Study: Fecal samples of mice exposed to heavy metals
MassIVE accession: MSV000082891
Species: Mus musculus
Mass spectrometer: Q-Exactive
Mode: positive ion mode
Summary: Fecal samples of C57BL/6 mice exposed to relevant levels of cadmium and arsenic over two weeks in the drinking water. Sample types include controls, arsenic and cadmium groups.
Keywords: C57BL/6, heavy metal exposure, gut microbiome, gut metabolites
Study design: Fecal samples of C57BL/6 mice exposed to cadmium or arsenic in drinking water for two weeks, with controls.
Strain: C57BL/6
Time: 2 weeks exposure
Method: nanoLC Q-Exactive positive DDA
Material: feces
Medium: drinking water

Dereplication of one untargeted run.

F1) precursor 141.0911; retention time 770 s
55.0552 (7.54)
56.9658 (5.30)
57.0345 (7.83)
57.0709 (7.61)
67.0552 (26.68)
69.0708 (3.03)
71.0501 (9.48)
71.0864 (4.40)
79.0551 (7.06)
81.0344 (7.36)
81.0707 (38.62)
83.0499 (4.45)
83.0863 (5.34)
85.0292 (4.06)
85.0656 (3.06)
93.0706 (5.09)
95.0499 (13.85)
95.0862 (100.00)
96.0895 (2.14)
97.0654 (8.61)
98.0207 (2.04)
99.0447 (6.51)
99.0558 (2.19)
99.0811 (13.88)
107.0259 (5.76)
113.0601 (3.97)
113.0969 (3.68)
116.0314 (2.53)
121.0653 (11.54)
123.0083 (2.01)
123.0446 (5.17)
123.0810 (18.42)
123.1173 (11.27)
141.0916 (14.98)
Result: Ion C8H13O2+, likely [M+H]+ of C8H12O2; structure open.
Peaks:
55.0552: C4H7+
57.0345: C3H5O+
57.0709: C4H9+
67.0552: C5H7+
71.0501: C4H7O+
71.0864: C5H11+
79.0551: C6H7+
81.0344: C5H5O+
81.0707: C6H9+
83.0499: C5H7O+
83.0863: C6H11+
85.0292: C4H5O2+
93.0706: C7H9+
95.0499: C6H7O+
95.0862: C7H11+
97.0654: C6H9O+
99.0447: C5H7O2+
99.0811: C6H11O+
123.0810: C8H11O+
141.0916: C8H13O2+ precursor

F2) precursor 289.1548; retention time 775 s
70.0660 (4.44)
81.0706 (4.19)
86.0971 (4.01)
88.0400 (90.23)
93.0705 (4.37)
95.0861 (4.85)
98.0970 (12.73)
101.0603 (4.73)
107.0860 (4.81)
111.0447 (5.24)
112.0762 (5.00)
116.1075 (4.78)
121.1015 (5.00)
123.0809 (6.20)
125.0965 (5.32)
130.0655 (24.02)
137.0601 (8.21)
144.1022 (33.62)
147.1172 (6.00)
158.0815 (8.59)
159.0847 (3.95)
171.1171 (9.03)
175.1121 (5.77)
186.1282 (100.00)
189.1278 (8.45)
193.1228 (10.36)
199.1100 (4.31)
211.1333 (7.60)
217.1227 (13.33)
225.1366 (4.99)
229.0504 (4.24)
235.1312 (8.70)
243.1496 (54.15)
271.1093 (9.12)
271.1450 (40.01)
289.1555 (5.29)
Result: Ion C16H21N2O3+, likely [M+H]+ of C16H20N2O3; structure open.
Peaks:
70.0660: C4H8N+
81.0706: C6H9+
86.0971: C5H12N+
88.0400: C3H6NO2+
93.0705: C7H9+
95.0861: C7H11+
98.0970: C6H12N+
101.0603: C5H9O2+
107.0860: C8H11+
111.0447: C6H7O2+
112.0762: C6H10NO+
116.1075: C6H14NO+
121.1015: C9H13+
123.0809: C8H11O+
125.0965: C8H13O+
130.0655: C9H8N+
137.0601: C8H9O2+
144.1022: C7H14NO2+
147.1172: C11H15+
158.0815: C7H12NO3+
171.1171: C13H15+
175.1121: C12H15O+
186.1282: C13H16N+
189.1278: C13H17O+
193.1228: C12H17O2+
211.1333: C12H19O3+
217.1227: C14H17O2+
243.1496: C15H19N2O+
271.1450: C16H19N2O2+
289.1555: C16H21N2O3+ precursor
Candidates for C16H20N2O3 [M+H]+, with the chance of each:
CC(C)CC(NCC(=O)c1c[nH]c2ccccc12)C(=O)O (in silico), p=0.17
something else, p=0.83

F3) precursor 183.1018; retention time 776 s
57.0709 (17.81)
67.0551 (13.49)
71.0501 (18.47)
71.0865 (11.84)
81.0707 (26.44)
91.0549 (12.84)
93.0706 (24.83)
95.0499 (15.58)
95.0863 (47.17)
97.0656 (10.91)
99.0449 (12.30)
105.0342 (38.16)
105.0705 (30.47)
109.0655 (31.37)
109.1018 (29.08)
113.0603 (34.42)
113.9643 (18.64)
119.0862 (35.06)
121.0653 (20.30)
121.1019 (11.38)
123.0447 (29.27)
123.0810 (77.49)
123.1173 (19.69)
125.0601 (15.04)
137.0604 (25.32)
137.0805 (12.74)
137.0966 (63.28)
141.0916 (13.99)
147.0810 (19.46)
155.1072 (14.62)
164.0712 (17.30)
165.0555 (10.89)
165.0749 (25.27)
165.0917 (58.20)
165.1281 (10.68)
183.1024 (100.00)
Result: The ion is C10H15O3+.
Peaks:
57.0709: C4H9+
67.0551: C5H7+
71.0501: C4H7O+
71.0865: C5H11+
81.0707: C6H9+
91.0549: C7H7+
93.0706: C7H9+
95.0499: C6H7O+
95.0863: C7H11+
97.0656: C6H9O+
99.0449: C5H7O2+
105.0342: C7H5O+
105.0705: C8H9+
109.0655: C7H9O+
109.1018: C8H13+
113.0603: C6H9O2+
119.0862: C9H11+
121.0653: C8H9O+
121.1019: C9H13+
123.0447: C7H7O2+
123.0810: C8H11O+
125.0601: C7H9O2+
137.0604: C8H9O2+
137.0966: C9H13O+
141.0916: C8H13O2+
147.0810: C10H11O+
155.1072: C9H15O2+
165.0917: C10H13O2+
183.1024: C10H15O3+ precursor

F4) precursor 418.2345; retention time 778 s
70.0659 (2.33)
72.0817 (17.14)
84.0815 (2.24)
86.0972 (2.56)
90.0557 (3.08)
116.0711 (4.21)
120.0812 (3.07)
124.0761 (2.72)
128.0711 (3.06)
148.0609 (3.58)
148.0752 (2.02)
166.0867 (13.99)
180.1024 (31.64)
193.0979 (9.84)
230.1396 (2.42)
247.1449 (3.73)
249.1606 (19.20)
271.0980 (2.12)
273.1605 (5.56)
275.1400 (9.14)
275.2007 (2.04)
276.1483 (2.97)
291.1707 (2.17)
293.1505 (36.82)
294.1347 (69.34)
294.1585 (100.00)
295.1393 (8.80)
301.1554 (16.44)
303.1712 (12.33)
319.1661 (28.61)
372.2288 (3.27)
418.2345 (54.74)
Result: Formula only (level 4): C22H31N3O5, [M+H]+.
Peaks:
72.0817: C4H10N+
116.0711: C5H10NO2+
166.0867: C9H12NO2+
180.1024: C10H14NO2+
193.0979: C10H13N2O2+
249.1606: C14H21N2O2+
273.1605: C16H21N2O2+
275.1400: C15H19N2O3+
293.1505: C15H21N2O4+
294.1347: C15H20NO5+
294.1585: C15H22N2O4+•
301.1554: C17H21N2O3+
303.1712: C17H23N2O3+
319.1661: C17H23N2O4+
418.2345: C22H32N3O5+ precursor

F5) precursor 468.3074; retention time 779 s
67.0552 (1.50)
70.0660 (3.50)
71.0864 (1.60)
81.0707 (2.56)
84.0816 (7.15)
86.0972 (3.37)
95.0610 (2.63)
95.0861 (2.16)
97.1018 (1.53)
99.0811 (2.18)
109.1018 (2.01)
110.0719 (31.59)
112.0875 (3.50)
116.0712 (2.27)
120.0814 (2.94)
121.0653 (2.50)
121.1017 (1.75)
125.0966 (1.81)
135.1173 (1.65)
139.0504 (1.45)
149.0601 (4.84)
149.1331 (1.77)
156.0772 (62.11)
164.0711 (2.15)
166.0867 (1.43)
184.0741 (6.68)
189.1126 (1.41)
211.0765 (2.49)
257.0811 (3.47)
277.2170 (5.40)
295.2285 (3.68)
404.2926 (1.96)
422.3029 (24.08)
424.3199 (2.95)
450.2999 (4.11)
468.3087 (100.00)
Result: Ion C24H42N3O6+, likely [M+H]+ of C24H41N3O6; structure open.
Peaks:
70.0660: C4H8N+
81.0707: C6H9+
84.0816: C5H10N+
86.0972: C5H12N+
95.0610: C5H7N2+
110.0719: C5H8N3+
112.0875: C5H10N3+
120.0814: C8H10N+
121.0653: C8H9O+
149.0601: C9H9O2+
156.0772: C6H10N3O2+
184.0741: C9H12O4+•
211.0765: C14H11O2+
277.2170: C18H29O2+
295.2285: C18H31O3+
422.3029: C23H40N3O4+
424.3199: C23H42N3O4+
450.2999: C24H40N3O5+
468.3087: C24H42N3O6+ precursor

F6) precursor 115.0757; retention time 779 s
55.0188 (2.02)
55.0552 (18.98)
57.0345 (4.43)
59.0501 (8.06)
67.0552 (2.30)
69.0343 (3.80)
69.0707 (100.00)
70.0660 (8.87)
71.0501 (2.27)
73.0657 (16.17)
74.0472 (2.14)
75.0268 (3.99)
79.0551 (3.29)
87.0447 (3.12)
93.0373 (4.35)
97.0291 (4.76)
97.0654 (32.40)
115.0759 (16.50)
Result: Level 3: related to the [M+H]+ ion of Mevalolactone, CC1(O)CCOC(=O)C1, with -O (-15.9949 Da). Formula C6H10O2, [M+H]+. Reads as one oxygen fewer (a deoxy form). The scaffold is a hypothesis.
Peaks:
55.0552: C4H7+
59.0501: C3H7O+
67.0552: C5H7+
69.0343: C4H5O+
69.0707: C5H9+
71.0501: C4H7O+
73.0657: C4H9O+
79.0551: C6H7+
87.0447: C4H7O2+
97.0654: C6H9O+
115.0759: C6H11O2+ precursor

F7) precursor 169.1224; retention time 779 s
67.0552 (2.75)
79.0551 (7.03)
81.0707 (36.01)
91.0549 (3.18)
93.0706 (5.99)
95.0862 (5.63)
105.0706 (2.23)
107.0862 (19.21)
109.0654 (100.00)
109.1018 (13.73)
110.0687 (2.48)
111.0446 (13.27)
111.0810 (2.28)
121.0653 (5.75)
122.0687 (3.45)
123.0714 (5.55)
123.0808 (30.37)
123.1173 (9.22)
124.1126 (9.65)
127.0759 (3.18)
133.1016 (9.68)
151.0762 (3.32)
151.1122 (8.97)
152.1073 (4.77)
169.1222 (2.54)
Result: The ion is C10H17O2+.
Peaks:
79.0551: C6H7+
81.0707: C6H9+
93.0706: C7H9+
95.0862: C7H11+
107.0862: C8H11+
109.0654: C7H9O+
109.1018: C8H13+
111.0446: C6H7O2+
121.0653: C8H9O+
123.0808: C8H11O+
123.1173: C9H15+
133.1016: C10H13+
151.1122: C10H15O+
169.1222: C10H17O2+ precursor

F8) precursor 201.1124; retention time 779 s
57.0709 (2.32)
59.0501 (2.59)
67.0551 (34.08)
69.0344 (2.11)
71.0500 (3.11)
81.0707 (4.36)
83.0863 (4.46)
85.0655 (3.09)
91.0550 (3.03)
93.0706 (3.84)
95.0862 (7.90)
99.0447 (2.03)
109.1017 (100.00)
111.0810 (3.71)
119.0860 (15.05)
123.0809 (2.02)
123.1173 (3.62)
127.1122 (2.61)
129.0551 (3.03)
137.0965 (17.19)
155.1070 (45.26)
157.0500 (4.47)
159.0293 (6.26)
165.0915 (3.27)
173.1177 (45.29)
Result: The ion is C10H17O4+. May be an in-source fragment.
Peaks:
67.0551: C5H7+
81.0707: C6H9+
83.0863: C6H11+
95.0862: C7H11+
109.1017: C8H13+
119.0860: C9H11+
137.0965: C9H13O+
155.1070: C9H15O2+
157.0500: C7H9O4+
173.1177: C9H17O3+

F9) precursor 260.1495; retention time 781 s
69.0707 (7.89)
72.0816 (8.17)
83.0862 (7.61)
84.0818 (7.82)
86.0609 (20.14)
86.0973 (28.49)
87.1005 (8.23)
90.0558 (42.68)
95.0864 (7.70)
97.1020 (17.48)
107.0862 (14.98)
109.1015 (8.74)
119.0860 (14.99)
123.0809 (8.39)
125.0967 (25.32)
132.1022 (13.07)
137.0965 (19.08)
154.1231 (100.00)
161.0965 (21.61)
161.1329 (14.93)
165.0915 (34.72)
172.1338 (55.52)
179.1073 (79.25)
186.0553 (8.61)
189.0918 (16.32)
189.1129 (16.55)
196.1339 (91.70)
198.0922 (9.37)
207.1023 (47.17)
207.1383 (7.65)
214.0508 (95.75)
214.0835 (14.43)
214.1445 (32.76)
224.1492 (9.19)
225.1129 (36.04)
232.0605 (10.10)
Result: Ion C12H22NO5+, likely [M+H]+ of C12H21NO5; structure open.
Peaks:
69.0707: C5H9+
72.0816: C4H10N+
83.0862: C6H11+
84.0818: C5H10N+
86.0609: C4H8NO+
86.0973: C5H12N+
90.0558: C3H8NO2+
95.0864: C7H11+
97.1020: C7H13+
107.0862: C8H11+
109.1015: C8H13+
119.0860: C9H11+
123.0809: C8H11O+
125.0967: C8H13O+
132.1022: C6H14NO2+
137.0965: C9H13O+
154.1231: C9H16NO+
161.0965: C11H13O+
165.0915: C10H13O2+
172.1338: C9H18NO2+
179.1073: C11H15O2+
189.0918: C12H13O2+
189.1129: C9H17O4+
196.1339: C11H18NO2+
207.1023: C12H15O3+
214.1445: C11H20NO3+
225.1129: C12H17O4+
Candidates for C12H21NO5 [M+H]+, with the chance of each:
CC(NC(=O)CCCCCCCC(=O)O)C(=O)O (in silico), p=0.21
something else, p=0.79

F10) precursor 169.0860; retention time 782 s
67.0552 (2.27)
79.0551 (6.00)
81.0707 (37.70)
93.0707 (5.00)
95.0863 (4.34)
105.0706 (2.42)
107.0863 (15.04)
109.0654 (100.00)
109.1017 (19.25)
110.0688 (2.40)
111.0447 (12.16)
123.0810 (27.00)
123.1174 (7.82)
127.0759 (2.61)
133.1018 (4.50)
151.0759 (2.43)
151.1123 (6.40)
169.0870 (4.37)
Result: Ion C9H13O3+, likely [M+H]+ of C9H12O3; structure open.
Peaks:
79.0551: C6H7+
81.0707: C6H9+
93.0707: C7H9+
95.0863: C7H11+
107.0863: C8H11+
109.0654: C7H9O+
111.0447: C6H7O2+
123.0810: C8H11O+
169.0870: C9H13O3+ precursor
Candidates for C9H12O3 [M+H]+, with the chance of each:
3-methyl-2-(3-oxobutyl)-2H-furan-5-one, CC(=O)CCC1OC(=O)C=C1C, p=0.22
3,5-dimethyl-5-(2-oxopropyl)furan-2-one, CC(=O)CC1(C)C=C(C)C(=O)O1, p=0.10
CC(=O)CCC1=C(C)COC1=O (in silico), p=0.05
something else, p=0.63

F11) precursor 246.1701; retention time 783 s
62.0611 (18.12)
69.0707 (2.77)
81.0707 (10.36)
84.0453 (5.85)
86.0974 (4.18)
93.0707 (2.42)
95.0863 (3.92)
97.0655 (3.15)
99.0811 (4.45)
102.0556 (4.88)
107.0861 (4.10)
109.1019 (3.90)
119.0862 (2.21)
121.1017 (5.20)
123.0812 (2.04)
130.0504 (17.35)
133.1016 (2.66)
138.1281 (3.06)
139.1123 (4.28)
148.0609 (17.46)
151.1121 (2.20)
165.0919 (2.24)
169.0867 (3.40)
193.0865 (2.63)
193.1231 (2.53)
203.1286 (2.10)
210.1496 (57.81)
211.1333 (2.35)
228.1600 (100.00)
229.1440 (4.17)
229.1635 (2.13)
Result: The ion is C12H24NO4+.
Peaks:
62.0611: C2H8NO+
81.0707: C6H9+
84.0453: C4H6NO+
86.0974: C5H12N+
99.0811: C6H11O+
102.0556: C4H8NO2+
107.0861: C8H11+
121.1017: C9H13+
130.0504: C5H8NO3+
139.1123: C9H15O+
148.0609: C5H10NO4+
210.1496: C12H20NO2+
228.1600: C12H22NO3+
229.1440: C12H21O4+

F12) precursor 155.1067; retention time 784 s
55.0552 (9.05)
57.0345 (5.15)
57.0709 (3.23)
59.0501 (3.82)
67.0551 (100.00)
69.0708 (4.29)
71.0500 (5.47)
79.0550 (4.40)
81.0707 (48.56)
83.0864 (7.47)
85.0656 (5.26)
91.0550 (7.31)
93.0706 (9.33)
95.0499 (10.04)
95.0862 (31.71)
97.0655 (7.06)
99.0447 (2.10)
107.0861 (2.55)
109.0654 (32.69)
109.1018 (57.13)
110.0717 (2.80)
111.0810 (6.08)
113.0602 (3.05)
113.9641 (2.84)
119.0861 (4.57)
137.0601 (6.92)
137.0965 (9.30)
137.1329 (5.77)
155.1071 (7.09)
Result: The ion is C9H15O2+. May be an in-source fragment.
Peaks:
55.0552: C4H7+
57.0345: C3H5O+
67.0551: C5H7+
69.0708: C5H9+
71.0500: C4H7O+
79.0550: C6H7+
81.0707: C6H9+
83.0864: C6H11+
85.0656: C5H9O+
91.0550: C7H7+
93.0706: C7H9+
95.0499: C6H7O+
95.0862: C7H11+
97.0655: C6H9O+
109.0654: C7H9O+
109.1018: C8H13+
111.0810: C7H11O+
119.0861: C9H11+
137.0965: C9H13O+
155.1071: C9H15O2+ precursor

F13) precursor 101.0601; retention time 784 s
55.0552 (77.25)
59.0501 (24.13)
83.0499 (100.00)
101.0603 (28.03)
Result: Ion C5H9O2+, likely [M+H]+ of C5H8O2; structure open.
Peaks:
55.0552: C4H7+
59.0501: C3H7O+
83.0499: C5H7O+
101.0603: C5H9O2+ precursor
Candidates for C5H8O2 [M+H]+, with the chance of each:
5-valerolactone, O=C1CCCCO1, p=0.47
pent-2-enoic acid, CCC=CC(=O)O, p=0.09
4-ethyloxetan-2-one, CCC1CC(=O)O1, p=0.05
something else, p=0.39

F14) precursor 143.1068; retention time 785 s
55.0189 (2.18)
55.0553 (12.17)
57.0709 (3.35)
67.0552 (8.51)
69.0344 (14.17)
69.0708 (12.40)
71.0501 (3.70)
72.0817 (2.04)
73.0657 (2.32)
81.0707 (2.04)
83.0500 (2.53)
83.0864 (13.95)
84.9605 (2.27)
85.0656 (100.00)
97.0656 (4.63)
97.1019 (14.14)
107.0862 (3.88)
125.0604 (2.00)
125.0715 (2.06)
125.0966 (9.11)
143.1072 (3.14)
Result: The ion is C8H15O2+.
Peaks:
55.0553: C4H7+
67.0552: C5H7+
69.0344: C4H5O+
69.0708: C5H9+
83.0864: C6H11+
85.0656: C5H9O+
97.0656: C6H9O+
97.1019: C7H13+
125.0966: C8H13O+
143.1072: C8H15O2+ precursor

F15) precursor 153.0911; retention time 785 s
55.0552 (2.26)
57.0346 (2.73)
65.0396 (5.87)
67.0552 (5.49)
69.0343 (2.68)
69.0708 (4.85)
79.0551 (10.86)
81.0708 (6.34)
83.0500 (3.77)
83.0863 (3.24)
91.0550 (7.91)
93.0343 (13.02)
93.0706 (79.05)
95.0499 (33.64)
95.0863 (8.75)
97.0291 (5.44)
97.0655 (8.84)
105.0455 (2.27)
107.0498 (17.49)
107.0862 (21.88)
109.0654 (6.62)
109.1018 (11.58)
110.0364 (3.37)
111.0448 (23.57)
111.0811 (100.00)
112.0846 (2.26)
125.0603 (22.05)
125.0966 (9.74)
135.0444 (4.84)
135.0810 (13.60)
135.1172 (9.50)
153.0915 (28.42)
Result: The ion is C9H13O2+.
Peaks:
65.0396: C5H5+
67.0552: C5H7+
69.0708: C5H9+
79.0551: C6H7+
81.0708: C6H9+
91.0550: C7H7+
93.0343: C6H5O+
93.0706: C7H9+
95.0499: C6H7O+
95.0863: C7H11+
97.0291: C5H5O2+
97.0655: C6H9O+
107.0498: C7H7O+
107.0862: C8H11+
109.0654: C7H9O+
109.1018: C8H13+
111.0448: C6H7O2+
111.0811: C7H11O+
125.0603: C7H9O2+
125.0966: C8H13O+
135.0810: C9H11O+
153.0915: C9H13O2+ precursor

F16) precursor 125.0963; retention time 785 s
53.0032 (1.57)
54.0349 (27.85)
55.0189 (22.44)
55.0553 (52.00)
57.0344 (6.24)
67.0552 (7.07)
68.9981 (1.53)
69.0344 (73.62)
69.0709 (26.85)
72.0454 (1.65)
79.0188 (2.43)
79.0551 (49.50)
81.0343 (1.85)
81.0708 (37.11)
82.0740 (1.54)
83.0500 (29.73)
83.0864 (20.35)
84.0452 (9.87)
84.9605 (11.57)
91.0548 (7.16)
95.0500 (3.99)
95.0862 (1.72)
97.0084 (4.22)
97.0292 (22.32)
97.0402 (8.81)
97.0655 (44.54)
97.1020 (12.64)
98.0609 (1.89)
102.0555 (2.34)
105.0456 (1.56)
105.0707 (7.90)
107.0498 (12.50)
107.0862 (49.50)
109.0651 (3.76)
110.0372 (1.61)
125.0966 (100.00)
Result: The ion is C8H13O+.
Peaks:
55.0189: C3H3O+
55.0553: C4H7+
57.0344: C3H5O+
67.0552: C5H7+
69.0344: C4H5O+
69.0709: C5H9+
79.0551: C6H7+
81.0708: C6H9+
83.0500: C5H7O+
83.0864: C6H11+
91.0548: C7H7+
95.0500: C6H7O+
97.0655: C6H9O+
97.1020: C7H13+
107.0862: C8H11+
109.0651: C7H9O+
125.0966: C8H13O+ precursor

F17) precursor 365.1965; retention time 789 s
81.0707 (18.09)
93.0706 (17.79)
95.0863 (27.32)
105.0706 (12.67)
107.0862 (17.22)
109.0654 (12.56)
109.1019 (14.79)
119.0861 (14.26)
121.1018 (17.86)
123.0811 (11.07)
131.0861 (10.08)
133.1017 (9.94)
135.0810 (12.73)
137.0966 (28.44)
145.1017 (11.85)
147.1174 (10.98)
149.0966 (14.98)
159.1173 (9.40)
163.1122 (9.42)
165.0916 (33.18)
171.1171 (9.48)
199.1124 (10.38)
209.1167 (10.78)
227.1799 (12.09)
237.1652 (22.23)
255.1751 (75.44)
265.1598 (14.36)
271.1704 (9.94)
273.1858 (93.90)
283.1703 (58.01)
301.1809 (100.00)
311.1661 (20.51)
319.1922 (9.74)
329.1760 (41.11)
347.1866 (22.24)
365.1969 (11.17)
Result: The ion is C20H29O6+.
Peaks:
81.0707: C6H9+
93.0706: C7H9+
95.0863: C7H11+
105.0706: C8H9+
107.0862: C8H11+
109.0654: C7H9O+
109.1019: C8H13+
119.0861: C9H11+
121.1018: C9H13+
123.0811: C8H11O+
131.0861: C10H11+
133.1017: C10H13+
135.0810: C9H11O+
137.0966: C9H13O+
145.1017: C11H13+
147.1174: C11H15+
149.0966: C10H13O+
159.1173: C12H15+
163.1122: C11H15O+
165.0916: C10H13O2+
171.1171: C13H15+
199.1124: C14H15O+
227.1799: C17H23+
237.1652: C18H21+
255.1751: C18H23O+
265.1598: C19H21O+
271.1704: C18H23O2+
273.1858: C18H25O2+
283.1703: C19H23O2+
301.1809: C19H25O3+
311.1661: C20H23O3+
319.1922: C19H27O4+
329.1760: C20H25O4+
347.1866: C20H27O5+
365.1969: C20H29O6+ precursor

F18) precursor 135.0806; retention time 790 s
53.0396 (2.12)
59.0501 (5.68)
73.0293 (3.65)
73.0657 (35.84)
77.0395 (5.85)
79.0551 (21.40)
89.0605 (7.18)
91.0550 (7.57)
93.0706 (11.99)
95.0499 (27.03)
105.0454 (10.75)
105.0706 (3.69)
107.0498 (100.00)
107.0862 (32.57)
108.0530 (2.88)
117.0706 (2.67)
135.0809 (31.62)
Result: The ion is C9H11O+.
Peaks:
59.0501: C3H7O+
77.0395: C6H5+
79.0551: C6H7+
91.0550: C7H7+
93.0706: C7H9+
95.0499: C6H7O+
107.0498: C7H7O+
107.0862: C8H11+
135.0809: C9H11O+ precursor
